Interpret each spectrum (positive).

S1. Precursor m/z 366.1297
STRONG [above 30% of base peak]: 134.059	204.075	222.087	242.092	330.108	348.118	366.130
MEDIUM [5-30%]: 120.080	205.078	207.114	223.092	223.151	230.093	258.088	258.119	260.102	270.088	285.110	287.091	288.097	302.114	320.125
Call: The ion is C16H20N3O7+. Confidence 0.91. tR 42 s.
Assigned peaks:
120.080 C8H10N+
134.059 C8H8NO+
204.075 C10H10N3O2+
207.114 C11H15N2O2+
222.087 C10H12N3O3+
230.093 C12H12N3O2+
242.092 C13H12N3O2+
258.088 C13H12N3O3+
260.102 C13H14N3O3+
270.088 C14H12N3O3+ (loss of C2H8O4)
288.097 C14H14N3O4+ (loss of C2H6O3)
302.114 C15H16N3O4+ (loss of CH2O2 + H2O)
320.125 C15H18N3O5+ (loss of CH2O2)
330.108 C16H16N3O5+ (loss of 2 H2O)
348.118 C16H18N3O6+ (loss of H2O)
366.130 precursor

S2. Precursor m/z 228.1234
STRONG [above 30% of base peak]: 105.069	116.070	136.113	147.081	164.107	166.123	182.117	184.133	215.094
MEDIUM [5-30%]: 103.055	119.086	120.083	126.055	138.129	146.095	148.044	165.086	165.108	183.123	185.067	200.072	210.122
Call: The ion is C11H18NO4+. Confidence 0.98. tR 45 s.
Assigned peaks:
103.055 C8H7+
105.069 C8H9+
116.070 C5H10NO2+
119.086 C9H11+
126.055 C6H8NO2+
136.113 C9H14N+ (loss of C2H4O4)
146.095 C10H12N+ (loss of CH6O4)
147.081 C10H11O+ (loss of CH7NO3)
164.107 C10H14NO+ (loss of CH2O2 + H2O)
166.123 C10H16NO+ (loss of CH2O3)
182.117 C10H16NO2+ (loss of CH2O2)
184.133 C10H18NO2+ (loss of CO2)

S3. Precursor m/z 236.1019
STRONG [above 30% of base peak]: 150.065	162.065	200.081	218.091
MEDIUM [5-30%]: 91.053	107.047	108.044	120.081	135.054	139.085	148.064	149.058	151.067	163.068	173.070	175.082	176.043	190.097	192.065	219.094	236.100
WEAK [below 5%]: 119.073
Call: Ion C11H14N3O3+, likely [M+H]+ of C11H13N3O3; structure open. Confidence 0.97. tR 69 s.
Chance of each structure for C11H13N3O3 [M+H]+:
O=C(O)CCCNc1nc2ccc(O)cc2[nH]1 (in silico) 0.18
not listed 0.82
Assigned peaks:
91.053 C7H7+
108.044 C6H6NO+
120.081 C8H10N+
135.054 C7H7N2O+
150.065 C7H8N3O+ (loss of C4H6O2)
162.065 C8H8N3O+ (loss of C3H6O2)
173.070 C10H9N2O+ (loss of CH5NO2)
190.097 C10H12N3O+ (loss of CH2O2)
192.065 C10H10NO3+ (loss of CH4N2)
200.081 C11H10N3O+ (loss of 2 H2O)
218.091 C11H12N3O2+ (loss of H2O)

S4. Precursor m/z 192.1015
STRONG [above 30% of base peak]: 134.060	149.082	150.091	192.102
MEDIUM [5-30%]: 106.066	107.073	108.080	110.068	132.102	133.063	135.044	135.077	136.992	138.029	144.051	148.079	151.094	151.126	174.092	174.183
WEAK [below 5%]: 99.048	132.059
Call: The ion is C11H14NO2+. Confidence 0.96. tR 153 s.
Assigned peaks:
106.066 C7H8N+ (loss of C4H6O2)
108.080 C7H10N+ (loss of C4H4O2)
133.063 C9H9O+ (loss of C2H5NO)
134.060 C8H8NO+ (loss of C3H6O)
135.044 C8H7O2+ (loss of C3H7N)
150.091 C9H12NO+ (loss of C2H2O)
174.092 C11H12NO+ (loss of H2O)

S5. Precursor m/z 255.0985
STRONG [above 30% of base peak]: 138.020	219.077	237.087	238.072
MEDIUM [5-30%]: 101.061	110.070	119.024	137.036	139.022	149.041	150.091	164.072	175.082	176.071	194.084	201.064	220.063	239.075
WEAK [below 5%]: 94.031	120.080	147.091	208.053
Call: The ion is C11H15N2O5+. Confidence 1.00. tR 176 s.
Assigned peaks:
120.080 C8H10N+
137.036 C6H5N2O2+
138.020 C6H4NO3+
147.091 C9H11N2+
150.091 C9H12NO+
164.072 C9H10NO2+ (loss of C2H5NO3)
176.071 C10H10NO2+ (loss of CH5NO3)
219.077 C11H11N2O3+ (loss of 2 H2O)
237.087 C11H13N2O4+ (loss of H2O)
238.072 C11H12NO5+ (loss of NH3)

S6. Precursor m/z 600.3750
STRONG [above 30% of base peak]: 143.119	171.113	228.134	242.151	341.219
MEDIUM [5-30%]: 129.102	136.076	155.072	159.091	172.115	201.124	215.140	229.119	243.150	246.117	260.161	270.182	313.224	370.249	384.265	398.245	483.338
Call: Ion C27H50N7O8+, likely [M+H]+ of C27H49N7O8; structure open. Confidence 0.94. tR 246 s.
Assigned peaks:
129.102 C6H13N2O+
136.076 C8H10NO+
143.119 C7H15N2O+
159.091 C10H11N2+
171.113 C8H15N2O2+
201.124 C9H17N2O3+
215.140 C10H19N2O3+
228.134 C10H18N3O3+
242.151 C11H20N3O3+
243.150 C15H19N2O+
313.224 C15H29N4O3+
483.338 C21H47N4O8+

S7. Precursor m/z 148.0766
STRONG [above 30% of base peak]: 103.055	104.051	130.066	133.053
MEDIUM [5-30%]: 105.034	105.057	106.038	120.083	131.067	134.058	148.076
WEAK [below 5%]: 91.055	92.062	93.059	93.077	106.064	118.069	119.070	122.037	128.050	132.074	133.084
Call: Tentative: 3-methyl-2-oxindole (C9H9NO, [M+H]+), CC1C(=O)Nc2ccccc21, or a close isomer. Ambiguous: Cc1c(O)[nH]c2ccccc12 fits too. tR 250 s.
Assigned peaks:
91.055 C7H7+ (loss of C2H3NO)
103.055 C8H7+ (loss of CH3NO)
104.051 C7H6N+ (loss of C2H4O)
105.034 C7H5O+ (loss of C2H5N)
106.064 C7H8N+ (loss of C2H2O)
130.066 C9H8N+ (loss of H2O)
148.076 precursor

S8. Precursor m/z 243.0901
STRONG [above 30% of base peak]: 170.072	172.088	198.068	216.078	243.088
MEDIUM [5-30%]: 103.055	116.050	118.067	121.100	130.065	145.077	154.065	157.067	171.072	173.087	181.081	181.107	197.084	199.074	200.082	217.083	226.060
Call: C12H10N4O2, seen as [M+H]+; assigned to lumichrome, Cc1cc2nc3[nH]c(=O)[nH]c(=O)c3nc2cc1C. Confidence 0.91. tR 261 s.
Chance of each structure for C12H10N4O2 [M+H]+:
lumichrome, Cc1cc2nc3[nH]c(=O)[nH]c(=O)c3nc2cc1C 0.91
not listed 0.09
Assigned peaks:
103.055 C8H7+
116.050 C8H6N+
130.065 C9H8N+
145.077 C9H9N2+ (loss of C3H2N2O2)
154.065 C11H8N+ (loss of CH3N3O2)
170.072 C10H8N3+ (loss of C2H3NO2)
172.088 C10H10N3+ (loss of C2HNO2)
197.084 C11H9N4+ (loss of CH2O2)
200.082 C11H10N3O+ (loss of HNCO)
216.078 C11H10N3O2+ (loss of HCN)
226.060 C12H8N3O2+ (loss of NH3)
243.088 precursor

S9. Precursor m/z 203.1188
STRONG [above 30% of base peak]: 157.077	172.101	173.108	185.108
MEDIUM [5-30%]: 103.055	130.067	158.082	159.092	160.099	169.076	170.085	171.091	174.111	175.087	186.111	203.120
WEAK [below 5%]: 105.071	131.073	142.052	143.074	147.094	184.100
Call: Ion C12H15N2O+, likely [M+H]+ of C12H14N2O; structure open. Confidence 0.97. tR 281 s.
Chance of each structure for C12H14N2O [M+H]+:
Cc1cc2ncc(CCO)nc2cc1C (in silico) 0.14
not listed 0.86
Assigned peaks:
103.055 C8H7+
105.071 C8H9+ (loss of C4H6N2O)
157.077 C10H9N2+ (loss of C2H6O)
159.092 C10H11N2+ (loss of C2H4O)
169.076 C11H9N2+ (loss of CH6O)
171.091 C11H11N2+ (loss of CH4O)
173.108 C11H13N2+ (loss of CH2O)
175.087 C10H11N2O+ (loss of C2H4)
185.108 C12H13N2+ (loss of H2O)
203.120 precursor

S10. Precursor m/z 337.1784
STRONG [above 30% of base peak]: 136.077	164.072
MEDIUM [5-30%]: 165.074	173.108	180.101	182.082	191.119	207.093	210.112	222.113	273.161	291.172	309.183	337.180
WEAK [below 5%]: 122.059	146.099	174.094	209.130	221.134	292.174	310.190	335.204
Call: The ion is C17H25N2O5+. Confidence 0.98. tR 284 s.
Assigned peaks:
136.077 C8H10NO+
164.072 C9H10NO2+
173.108 C11H13N2+
180.101 C10H14NO2+
182.082 C9H12NO3+
191.119 C11H15N2O+
207.093 C14H11N2+
209.130 C11H17N2O2+
210.112 C11H16NO3+
222.113 C12H16NO3+
273.161 C16H21N2O2+ (loss of CH2O2 + H2O)
291.172 C16H23N2O3+ (loss of CH2O2)
309.183 C16H25N2O4+ (loss of CO)

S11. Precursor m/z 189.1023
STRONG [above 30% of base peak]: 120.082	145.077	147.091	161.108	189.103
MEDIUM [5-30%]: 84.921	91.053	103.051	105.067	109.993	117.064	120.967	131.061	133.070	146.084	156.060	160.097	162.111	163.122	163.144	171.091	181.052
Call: Ion C11H13N2O+, likely [M+H]+ of C11H12N2O; structure open. Confidence 0.92. tR 293 s.
Assigned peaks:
91.053 C7H7+ (loss of C4H6N2O)
120.082 C8H10N+ (loss of C3H3NO)
131.061 C8H7N2+ (loss of C3H6O)
145.077 C9H9N2+ (loss of C2H4O)
147.091 C9H11N2+ (loss of C2H2O)
161.108 C10H13N2+ (loss of CO)
171.091 C11H11N2+ (loss of H2O)
189.103 precursor

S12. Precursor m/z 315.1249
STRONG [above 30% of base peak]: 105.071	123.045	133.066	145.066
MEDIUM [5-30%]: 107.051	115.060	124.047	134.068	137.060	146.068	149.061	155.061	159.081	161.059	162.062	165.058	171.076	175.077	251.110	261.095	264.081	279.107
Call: Ion C18H19O5+, likely [M+H]+ of C18H18O5; structure open. Class: Furanoid lignans. Confidence 0.91. tR 300 s.
Chance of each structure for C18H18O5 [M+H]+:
5-Hydroxyenterolactone, O=C1OCC(Cc2cccc(O)c2)C1Cc1cc(O)cc(O)c1 0.21
4'-Hydroxyenterolactone, O=C1OCC(Cc2ccc(O)c(O)c2)C1Cc1cccc(O)c1 0.10
4-Hydroxyenterolactone, O=C1OCC(Cc2cccc(O)c2)C1Cc1ccc(O)c(O)c1 0.08
2-Hydroxyenterolactone, O=C1OCC(Cc2cccc(O)c2)C1Cc1cccc(O)c1O 0.04
6-Hydroxyenterolactone, O=C1OCC(Cc2cccc(O)c2)C1Cc1cc(O)ccc1O 0.04
not listed 0.53
Assigned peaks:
105.071 C8H9+
123.045 C7H7O2+
133.066 C9H9O+
137.060 C8H9O2+
145.066 C10H9O+
149.061 C9H9O2+
159.081 C11H11O+
161.059 C10H9O2+
175.077 C11H11O2+

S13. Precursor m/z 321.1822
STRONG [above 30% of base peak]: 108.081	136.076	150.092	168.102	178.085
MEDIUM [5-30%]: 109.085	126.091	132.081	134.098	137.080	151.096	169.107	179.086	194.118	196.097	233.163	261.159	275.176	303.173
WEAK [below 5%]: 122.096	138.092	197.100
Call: Ion C17H25N2O4+, likely [M+H]+ of C17H24N2O4; structure open. Confidence 0.91. tR 306 s.
Assigned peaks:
108.081 C7H10N+
122.096 C8H12N+
126.091 C7H12NO+
132.081 C9H10N+
136.076 C8H10NO+
138.092 C8H12NO+
150.092 C9H12NO+
168.102 C9H14NO2+
178.085 C10H12NO2+
194.118 C11H16NO2+
196.097 C10H14NO3+
233.163 C14H21N2O+ (loss of C3H4O3)
261.159 C15H21N2O2+ (loss of C2H4O2)
275.176 C16H23N2O2+ (loss of CH2O2)
303.173 C17H23N2O3+ (loss of H2O)

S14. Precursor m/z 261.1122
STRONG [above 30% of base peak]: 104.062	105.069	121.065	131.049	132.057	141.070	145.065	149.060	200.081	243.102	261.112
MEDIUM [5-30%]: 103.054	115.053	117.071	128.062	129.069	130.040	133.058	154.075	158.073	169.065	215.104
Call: The ion is C15H17O4+. Confidence 1.00. tR 326 s.
Assigned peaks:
103.054 C8H7+
105.069 C8H9+
115.053 C9H7+
117.071 C9H9+
121.065 C8H9O+
129.069 C10H9+
131.049 C9H7O+
141.070 C11H9+
145.065 C10H9O+
149.060 C9H9O2+
169.065 C12H9O+ (loss of C3H8O3)
243.102 C15H15O3+ (loss of H2O)
261.112 precursor

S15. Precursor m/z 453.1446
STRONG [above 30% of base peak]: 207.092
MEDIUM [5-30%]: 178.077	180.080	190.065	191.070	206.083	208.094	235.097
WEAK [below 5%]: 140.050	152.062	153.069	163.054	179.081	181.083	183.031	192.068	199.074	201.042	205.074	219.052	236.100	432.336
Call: The ion is C22H22ClN6O3+. Confidence 0.93. tR 327 s.
Assigned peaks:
153.069 C12H9+
180.080 C13H10N+
190.065 C14H8N+

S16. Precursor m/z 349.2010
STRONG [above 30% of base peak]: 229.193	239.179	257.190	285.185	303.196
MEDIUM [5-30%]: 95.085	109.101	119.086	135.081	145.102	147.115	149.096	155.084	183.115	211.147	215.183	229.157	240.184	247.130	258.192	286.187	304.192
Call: Ion C20H29O5+, likely [M+H]+ of C20H28O5; structure open. Confidence 0.91. tR 328 s.
Chance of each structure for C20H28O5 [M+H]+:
Gibberellin A53, C=C1CC23CC1(O)CCC2C1(C)CCCC(C)(C(=O)O)C1C3C(=O)O 0.14
C=C1CC23CC1CCC2C1(CO)CCCC(C)(C(=O)O)C1C3C(=O)O 0.13
Gibberellin A14, C=C1CC23CC1CCC2C1(C)CCC(O)C(C)(C(=O)O)C1C3C(=O)O 0.08
C=C1CC23CC1CCC2C1(C)CCCC(C)(C(=O)O)C1(O)C3C(=O)O 0.04
not listed 0.61
Assigned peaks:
95.085 C7H11+
109.101 C8H13+
119.086 C9H11+
135.081 C9H11O+
145.102 C11H13+
149.096 C10H13O+
183.115 C14H15+
211.147 C16H19+
229.157 C16H21O+
229.193 C17H25+
239.179 C18H23+
257.190 C18H25O+ (loss of C2H4O4)
285.185 C19H25O2+ (loss of CH2O2 + H2O)
303.196 C19H27O3+ (loss of CH2O2)

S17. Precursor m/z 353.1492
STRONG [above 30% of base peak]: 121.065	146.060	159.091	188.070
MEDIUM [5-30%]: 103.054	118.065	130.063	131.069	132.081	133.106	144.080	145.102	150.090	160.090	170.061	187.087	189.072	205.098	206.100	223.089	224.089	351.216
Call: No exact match. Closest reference: a known compound, O=C(CCc1ccccc1)NC(Cc1c[nH]c2ccccc12)C(=O)O ([M+H]+ 337.1547), shifted by +15.9949 (+O). Likely C20H20N2O4, observed as [M+H]+. The scaffold is a hypothesis. tR 333 s.
Assigned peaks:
103.054 C8H7+
118.065 C8H8N+
121.065 C8H9O+
132.081 C9H10N+
144.080 C10H10N+
146.060 C9H8NO+
159.091 C10H11N2+
170.061 C11H8NO+
187.087 C11H11N2O+
188.070 C11H10NO2+
205.098 C11H13N2O2+

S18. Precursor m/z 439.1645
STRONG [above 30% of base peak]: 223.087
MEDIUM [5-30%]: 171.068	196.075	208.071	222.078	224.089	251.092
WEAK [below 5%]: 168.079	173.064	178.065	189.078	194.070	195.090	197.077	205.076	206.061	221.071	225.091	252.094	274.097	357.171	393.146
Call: Ion C22H24ClN6O2+, likely [M+H]+ of C22H23ClN6O2; structure open. Confidence 0.98. tR 339 s.
Assigned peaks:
196.075 C13H10NO+

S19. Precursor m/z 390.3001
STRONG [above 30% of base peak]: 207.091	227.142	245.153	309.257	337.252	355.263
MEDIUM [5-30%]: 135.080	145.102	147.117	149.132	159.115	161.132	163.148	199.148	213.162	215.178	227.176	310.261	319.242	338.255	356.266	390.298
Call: The ion is C24H40NO3+. Confidence 0.98. tR 357 s.
Chance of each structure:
CC(CCC(=O)O)C1CCC2C3=CCC4CCCCC4(C)C3CC(=O)C21C as [M+NH4]+ (in silico) 0.07
CC(CCC(=O)O)C1CCC2C3CCC4CC(N)CCC4(C)C3CC(=O)C12C as [M+H]+ (in silico) 0.03
not listed 0.90
Assigned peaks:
135.080 C9H11O+
145.102 C11H13+
147.117 C11H15+
149.132 C11H17+
159.115 C12H15+
161.132 C12H17+
163.148 C12H19+
199.148 C15H19+
213.162 C16H21+
215.178 C16H23+
245.153 C16H21O2+
309.257 C23H33+ (loss of CH7NO3)
319.242 C24H31+ (loss of H9NO3)
337.252 C24H33O+ (loss of 2 H2O + NH3)
355.263 C24H35O2+ (loss of H2O + NH3)
390.298 precursor

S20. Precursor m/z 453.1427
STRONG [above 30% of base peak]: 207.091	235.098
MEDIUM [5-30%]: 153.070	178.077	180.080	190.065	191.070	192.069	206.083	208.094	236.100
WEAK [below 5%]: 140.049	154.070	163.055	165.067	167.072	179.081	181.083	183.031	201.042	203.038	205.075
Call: The ion is C22H22ClN6O3+. Confidence 0.93. tR 365 s.
Assigned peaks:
153.070 C12H9+
180.080 C13H10N+
190.065 C14H8N+
206.083 C11H12NO3+
207.091 C14H11N2+

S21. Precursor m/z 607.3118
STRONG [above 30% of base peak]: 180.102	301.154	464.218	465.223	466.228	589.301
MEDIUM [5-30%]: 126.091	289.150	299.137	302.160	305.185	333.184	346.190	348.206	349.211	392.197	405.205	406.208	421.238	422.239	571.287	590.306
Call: Ion C33H43N4O7+, likely [M+H]+ of C33H42N4O7; structure open. Class: Tetrapyrroles and derivatives. Confidence 0.92. tR 369 s.
Assigned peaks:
126.091 C7H12NO+
180.102 C10H14NO2+
289.150 C11H21N4O5+
301.154 C17H21N2O3+
305.185 C17H25N2O3+
333.184 C23H25O2+
346.190 C22H24N3O+
348.206 C22H26N3O+
392.197 C23H26N3O3+
405.205 C26H29O4+
421.238 C27H33O4+
465.223 C28H33O6+
571.287 C33H39N4O5+ (loss of 2 H2O)
589.301 C33H41N4O6+ (loss of H2O)

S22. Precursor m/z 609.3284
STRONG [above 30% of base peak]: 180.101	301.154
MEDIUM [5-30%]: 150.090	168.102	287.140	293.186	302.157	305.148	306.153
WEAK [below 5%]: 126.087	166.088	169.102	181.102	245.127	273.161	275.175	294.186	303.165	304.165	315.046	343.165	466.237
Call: The ion is C33H45N4O7+. Confidence 0.97. tR 394 s.
Assigned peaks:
150.090 C9H12NO+
168.102 C9H14NO2+
180.101 C10H14NO2+
275.175 C16H23N2O2+
293.186 C16H25N2O3+
301.154 C17H21N2O3+
303.165 C12H23N4O5+
305.148 C16H21N2O4+
306.153 C13H24NO7+

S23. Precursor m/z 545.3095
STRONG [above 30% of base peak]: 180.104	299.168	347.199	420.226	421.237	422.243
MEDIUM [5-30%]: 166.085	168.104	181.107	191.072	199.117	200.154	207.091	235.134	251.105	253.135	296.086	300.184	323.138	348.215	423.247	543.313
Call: Not annotated. tR 402 s.

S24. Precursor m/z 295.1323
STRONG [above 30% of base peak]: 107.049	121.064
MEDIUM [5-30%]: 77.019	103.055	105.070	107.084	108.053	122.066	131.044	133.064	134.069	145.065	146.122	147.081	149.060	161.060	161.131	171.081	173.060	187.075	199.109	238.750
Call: The ion is C19H19O3+. Confidence 1.00. tR 411 s.
Assigned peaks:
103.055 C8H7+
105.070 C8H9+
107.049 C7H7O+
107.084 C8H11+
121.064 C8H9O+
133.064 C9H9O+
145.065 C10H9O+
147.081 C10H11O+
149.060 C9H9O2+
161.060 C10H9O2+
171.081 C12H11O+
173.060 C11H9O2+
187.075 C12H11O2+

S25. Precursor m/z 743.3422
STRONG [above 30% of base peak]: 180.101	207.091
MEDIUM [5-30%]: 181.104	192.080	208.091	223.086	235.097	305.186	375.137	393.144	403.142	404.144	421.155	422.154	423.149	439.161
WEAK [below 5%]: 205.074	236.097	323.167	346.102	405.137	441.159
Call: Unassigned. tR 413 s.

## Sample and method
Organisms in the study include: Homo sapiens, Rattus norvegicus
Acquired on: maXis
Preparation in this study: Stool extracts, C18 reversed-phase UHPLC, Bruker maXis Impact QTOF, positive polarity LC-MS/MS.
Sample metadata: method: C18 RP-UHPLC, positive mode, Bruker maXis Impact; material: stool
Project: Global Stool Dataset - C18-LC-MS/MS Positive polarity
